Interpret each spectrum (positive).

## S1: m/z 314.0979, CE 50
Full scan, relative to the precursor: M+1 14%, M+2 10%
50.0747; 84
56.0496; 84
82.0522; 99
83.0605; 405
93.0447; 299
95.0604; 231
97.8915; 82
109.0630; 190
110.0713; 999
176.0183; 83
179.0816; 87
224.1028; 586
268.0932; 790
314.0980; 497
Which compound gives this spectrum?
Ion C12H16N3O7+, likely [M+H]+ of C12H15N3O7; structure open. tR 870 s.
Peak assignments: 314.0980 = C12H16N3O7+ precursor; 268.0932 = C11H14N3O5+ (CH2O2 lost); 224.1028 = C10H14N3O3+ (C2H2O4 lost); 179.0816 = C9H11N2O2+; 176.0183 = C5H6NO6+; 110.0713 = C5H8N3+; 109.0630 = C5H7N3+•; 95.0604 = C5H7N2+; 93.0447 = C5H5N2+; 83.0605 = C4H7N2+; 56.0496 = C3H6N+

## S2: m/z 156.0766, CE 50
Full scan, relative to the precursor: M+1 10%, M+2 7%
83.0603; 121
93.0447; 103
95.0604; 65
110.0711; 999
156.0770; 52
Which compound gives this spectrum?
Neutral formula C6H9N3O2 ([M+H]+); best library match histidine, SMILES NC(Cc1cnc[nH]1)C(=O)O. Isomers are not excluded. tR 866 s.
Peak assignments: 156.0770 = C6H10N3O2+ precursor; 110.0711 = C5H8N3+ histidine immonium; 95.0604 = C5H7N2+ (CH3NO2 lost); 93.0447 = C5H5N2+ (CH5NO2 lost); 83.0603 = C4H7N2+ (piece *Cc1cnc[nH]1)

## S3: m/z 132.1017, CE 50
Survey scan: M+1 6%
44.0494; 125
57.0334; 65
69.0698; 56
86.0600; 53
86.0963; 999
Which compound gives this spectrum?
Level 3: C6H13NO2 | [M+H]+ | Leucine or isomer | CC(C)CC(N)C(=O)O Ambiguous: Norleucine (CCCCC(N)C(=O)O) fits too. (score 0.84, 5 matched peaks). tR 870 s.
Peak assignments: 86.0963 = C5H12N+ (CH2O2 lost); 69.0698 = C5H9+ (CH5NO2 lost); 44.0494 = C2H6N+ (C4H8O2 lost)

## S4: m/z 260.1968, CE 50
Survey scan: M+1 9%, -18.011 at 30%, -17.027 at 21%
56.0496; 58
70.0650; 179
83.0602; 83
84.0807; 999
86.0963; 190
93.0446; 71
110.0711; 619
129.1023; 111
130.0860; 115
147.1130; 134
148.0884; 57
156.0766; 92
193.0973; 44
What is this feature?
The ion is C12H26N3O3+. Class: Carboxylic acids and derivatives. Possibly formed in the source. tR 867 s.
Peak assignments: 147.1130 = C6H15N2O2+; 130.0860 = C6H12NO2+; 129.1023 = C6H13N2O+; 110.0711 = C5H8N3+; 93.0446 = C5H5N2+; 86.0963 = C5H12N+; 84.0807 = C5H10N+; 83.0602 = C4H7N2+; 70.0650 = C4H8N+; 56.0496 = C3H6N+

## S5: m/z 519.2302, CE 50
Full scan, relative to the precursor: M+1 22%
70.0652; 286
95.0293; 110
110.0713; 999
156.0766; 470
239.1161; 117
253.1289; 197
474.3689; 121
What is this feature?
Ion C22H31N8O7+, likely [M+H]+ of C22H30N8O7; structure open. Class: Carboxylic acids and derivatives. tR 869 s.
Peak assignments: 239.1161 = C13H13N5+•; 156.0766 = C6H10N3O2+; 110.0713 = C5H8N3+; 70.0652 = C4H8N+
Candidates for C22H30N8O7 [M+H]+, with the chance of each: NC(Cc1cnc[nH]1)C(=O)NC(CCC(=O)O)C(=O)N1CCCC1C(=O)NC(Cc1cnc[nH]1)C(=O)O (in silico): 8%; NC(CCC(=O)O)C(=O)NC(Cc1cnc[nH]1)C(=O)N1CCCC1C(=O)NC(Cc1cnc[nH]1)C(=O)O (in silico): 5%; NC(CCC(=O)NC(Cc1cnc[nH]1)C(=O)N1CCCC1C(=O)NC(Cc1cnc[nH]1)C(=O)O)C(=O)O (in silico): 3%; none of these: 84%

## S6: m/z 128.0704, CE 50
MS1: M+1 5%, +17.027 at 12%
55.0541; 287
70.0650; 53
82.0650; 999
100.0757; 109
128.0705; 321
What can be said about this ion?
The ion is C6H10NO2+. tR 868 s.
Peak assignments: 128.0705 = C6H10NO2+ precursor; 100.0757 = C5H10NO+ (CO lost); 82.0650 = C5H8N+ (CH2O2 lost); 70.0650 = C4H8N+ (C2H2O2 lost); 55.0541 = C4H7+ (C2H3NO2 lost)

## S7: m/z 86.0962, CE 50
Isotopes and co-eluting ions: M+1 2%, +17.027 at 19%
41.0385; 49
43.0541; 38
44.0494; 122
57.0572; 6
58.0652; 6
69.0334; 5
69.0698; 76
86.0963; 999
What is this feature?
The ion is C5H12N+. Possibly formed in the source. tR 869 s.
Peak assignments: 86.0963 = C5H12N+ precursor; 69.0698 = C5H9+ (NH3 lost); 58.0652 = C3H8N+ (C2H4 lost); 44.0494 = C2H6N+ (C3H6 lost); 43.0541 = C3H7+ (C2H5N lost); 41.0385 = C3H5+ (C2H7N lost)

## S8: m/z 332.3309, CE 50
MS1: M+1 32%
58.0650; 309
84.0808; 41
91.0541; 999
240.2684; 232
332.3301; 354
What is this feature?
The ion is C23H42N+. tR 868 s.
Peak assignments: 332.3301 = C23H42N+ precursor; 240.2684 = C16H34N+ (C7H8 lost); 91.0541 = C7H7+; 84.0808 = C5H10N+; 58.0650 = C3H8N+

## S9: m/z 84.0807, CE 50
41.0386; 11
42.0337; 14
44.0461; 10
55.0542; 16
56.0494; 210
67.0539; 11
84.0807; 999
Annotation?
The ion is C5H10N+. Possibly formed in the source. tR 866 s.
Peak assignments: 84.0807 = C5H10N+ precursor; 67.0539 = C5H7+ (NH3 lost); 56.0494 = C3H6N+ (C2H4 lost); 55.0542 = C4H7+ (CH3N lost); 42.0337 = C2H4N+ (C3H6 lost); 41.0386 = C3H5+ (C2H5N lost)

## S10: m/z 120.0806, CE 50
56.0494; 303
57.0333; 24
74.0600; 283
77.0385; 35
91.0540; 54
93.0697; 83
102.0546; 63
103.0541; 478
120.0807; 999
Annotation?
The ion is C8H10N+. Possibly formed in the source. tR 868 s.
Peak assignments: 120.0807 = C8H10N+ precursor; 103.0541 = C8H7+ (NH3 lost); 93.0697 = C7H9+ (HCN lost); 91.0540 = C7H7+ (CH3N lost); 77.0385 = C6H5+ (C2H5N lost); 56.0494 = C3H6N+ (C5H4 lost)

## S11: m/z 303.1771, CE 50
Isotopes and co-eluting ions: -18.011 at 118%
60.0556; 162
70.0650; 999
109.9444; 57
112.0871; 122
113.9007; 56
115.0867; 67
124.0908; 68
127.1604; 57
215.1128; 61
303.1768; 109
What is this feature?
The ion is C11H23N6O4+. tR 869 s.
Peak assignments: 303.1768 = C11H23N6O4+ precursor; 215.1128 = C8H15N4O3+ (C3H8N2O lost); 115.0867 = C5H11N2O+; 112.0871 = C5H10N3+; 70.0650 = C4H8N+

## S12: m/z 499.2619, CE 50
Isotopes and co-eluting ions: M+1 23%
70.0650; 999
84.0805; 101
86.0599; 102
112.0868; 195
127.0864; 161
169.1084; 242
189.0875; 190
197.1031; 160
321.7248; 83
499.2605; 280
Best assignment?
Ion C20H35N8O7+, likely [M+H]+ of C20H34N8O7; structure open. tR 866 s.
Peak assignments: 499.2605 = C20H35N8O7+ precursor; 197.1031 = C8H13N4O2+; 169.1084 = C7H13N4O+; 127.0864 = C6H11N2O+; 112.0868 = C5H10N3+; 86.0599 = C4H8NO+; 84.0805 = C5H10N+; 70.0650 = C4H8N+
Candidates for C20H34N8O7 [M+H]+, with the chance of each: N=C(N)NCCCC(N)C(=O)NCC(=O)N1CCCC1C(=O)N1CC(O)CC1C(=O)NCC(=O)O (in silico): 15%; none of these: 85%

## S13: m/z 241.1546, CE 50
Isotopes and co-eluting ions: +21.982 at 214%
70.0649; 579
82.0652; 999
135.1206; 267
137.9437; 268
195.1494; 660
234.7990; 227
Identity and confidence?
Ion C12H21N2O3+, likely [M+H]+ of C12H20N2O3; structure open. tR 868 s.
Peak assignments: 195.1494 = C11H19N2O+ (CH2O2 lost); 82.0652 = C5H8N+; 70.0649 = C4H8N+

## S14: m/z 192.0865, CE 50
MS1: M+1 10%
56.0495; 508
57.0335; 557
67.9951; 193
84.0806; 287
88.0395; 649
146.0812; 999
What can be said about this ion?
Ion C7H14NO5+, likely [M+H]+ of C7H13NO5; structure open. tR 867 s.
Peak assignments: 146.0812 = C6H12NO3+ (CH2O2 lost); 88.0395 = C3H6NO2+; 84.0806 = C5H10N+; 57.0335 = C3H5O+; 56.0495 = C3H6N+
Candidates for C7H13NO5 [M+H]+, with the chance of each: CC(NC(C(=O)O)C(C)O)C(=O)O: 23%; CC(CO)NC(CC(=O)O)C(=O)O: 8%; none of these: 69%

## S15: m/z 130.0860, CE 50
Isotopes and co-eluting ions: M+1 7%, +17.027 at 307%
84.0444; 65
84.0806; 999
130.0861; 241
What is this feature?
The ion is C6H12NO2+. Possibly formed in the source. tR 870 s.
Peak assignments: 130.0861 = C6H12NO2+ precursor; 84.0806 = C5H10N+ (CH2O2 lost); 84.0444 = C4H6NO+ (C2H6O lost)

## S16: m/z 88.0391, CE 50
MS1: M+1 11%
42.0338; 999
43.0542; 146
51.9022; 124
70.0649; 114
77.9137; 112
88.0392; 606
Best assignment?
The ion is C3H6NO2+. Possibly formed in the source. tR 869 s.
Peak assignments: 88.0392 = C3H6NO2+ precursor; 42.0338 = C2H4N+ (CH2O2 lost)

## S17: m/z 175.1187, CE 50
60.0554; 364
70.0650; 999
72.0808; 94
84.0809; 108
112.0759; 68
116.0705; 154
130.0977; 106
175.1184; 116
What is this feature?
[M+H]+ of Arginine (C6H14N4O2); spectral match. N=C(N)NCCCC(N)C(=O)O A positional isomer or stereoisomer could give the same spectrum. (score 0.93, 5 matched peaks). tR 869 s.
Peak assignments: 175.1184 = C6H15N4O2+ precursor; 130.0977 = C5H12N3O+ (CH3NO lost); 116.0705 = C5H10NO2+ (piece *CCCC(N)C(=O)O); 72.0808 = C4H10N+; 70.0650 = C4H8N+

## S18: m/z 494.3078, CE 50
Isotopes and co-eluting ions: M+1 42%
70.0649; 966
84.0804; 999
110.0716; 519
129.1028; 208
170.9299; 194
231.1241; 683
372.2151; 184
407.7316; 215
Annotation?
Ion C23H40N7O5+, likely [M+H]+ of C23H39N7O5; structure open. tR 870 s.
Peak assignments: 372.2151 = C20H28N4O3+•; 231.1241 = C12H15N4O+; 129.1028 = C6H13N2O+; 110.0716 = C5H8N3+; 84.0804 = C5H10N+; 70.0649 = C4H8N+
Candidates for C23H39N7O5 [M+H]+, with the chance of each: CCC(C)C(NC(=O)C1CCCN1C(=O)C(Cc1cnc[nH]1)NC(=O)C(N)CCCCN)C(=O)O (in silico): 6%; CC(C)CC(NC(=O)C1CCCN1C(=O)C(Cc1cnc[nH]1)NC(=O)C(N)CCCCN)C(=O)O (in silico): 6%; none of these: 88%

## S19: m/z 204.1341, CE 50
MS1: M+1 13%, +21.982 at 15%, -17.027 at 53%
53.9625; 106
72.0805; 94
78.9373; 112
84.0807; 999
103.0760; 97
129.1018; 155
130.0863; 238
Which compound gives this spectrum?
Ion C8H18N3O3+, likely [M+H]+ of C8H17N3O3; structure open. Class: Carboxylic acids and derivatives. tR 867 s.
Peak assignments: 130.0863 = C6H12NO2+ (C2H6N2O lost); 129.1018 = C6H13N2O+ (C2H5NO2 lost); 103.0760 = C5H11O2+; 84.0807 = C5H10N+; 72.0805 = C4H10N+
Candidates for C8H17N3O3 [M+H]+, with the chance of each: GK dipeptide, NCCCCC(NC(=O)CN)C(=O)O: 51%; lysylglycine, NCCCCC(N)C(=O)NCC(=O)O: 10%; none of these: 39%

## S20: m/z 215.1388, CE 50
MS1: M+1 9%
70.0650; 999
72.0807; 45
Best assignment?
The ion is C10H19N2O3+. Possibly formed in the source. tR 868 s.
Peak assignments: 72.0807 = C4H10N+; 70.0650 = C4H8N+

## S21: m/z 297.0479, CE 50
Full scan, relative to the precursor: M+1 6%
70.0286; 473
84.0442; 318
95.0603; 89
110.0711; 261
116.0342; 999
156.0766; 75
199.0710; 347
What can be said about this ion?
Best ion formula, uncertain: C8H14N2O8P+. tR 870 s.
Peak assignments: 199.0710 = C8H11N2O4+ (H3PO4 lost); 116.0342 = C4H6NO3+; 95.0603 = C5H7N2+; 84.0442 = C4H6NO+; 70.0286 = C3H4NO+
Candidates for C8H13N2O8P [M+H]+, with the chance of each: O=C1CCC(C(=O)NC(COP(=O)(O)O)C(=O)O)N1 (in silico): 16%; none of these: 84%

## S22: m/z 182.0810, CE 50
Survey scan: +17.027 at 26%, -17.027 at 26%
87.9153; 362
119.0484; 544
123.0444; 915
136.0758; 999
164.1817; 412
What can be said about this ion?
Ion C9H12NO3+, likely [M+H]+ of C9H11NO3; structure open. tR 868 s.
Peak assignments: 136.0758 = C8H10NO+ (CH2O2 lost); 123.0444 = C7H7O2+ (C2H5NO lost); 119.0484 = C8H7O+ (CH5NO2 lost)
Candidates for C9H11NO3 [M+H]+, with the chance of each: Tyrosine, NC(Cc1ccc(O)cc1)C(=O)O: 37%; o-Tyrosine, NC(Cc1ccccc1O)C(=O)O: 20%; 3-Hydroxyphenylalanine, NC(Cc1cccc(O)c1)C(=O)O: 4%; none of these: 39%

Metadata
Acquired on: Thermo Orbitrap Exploris 240
Sample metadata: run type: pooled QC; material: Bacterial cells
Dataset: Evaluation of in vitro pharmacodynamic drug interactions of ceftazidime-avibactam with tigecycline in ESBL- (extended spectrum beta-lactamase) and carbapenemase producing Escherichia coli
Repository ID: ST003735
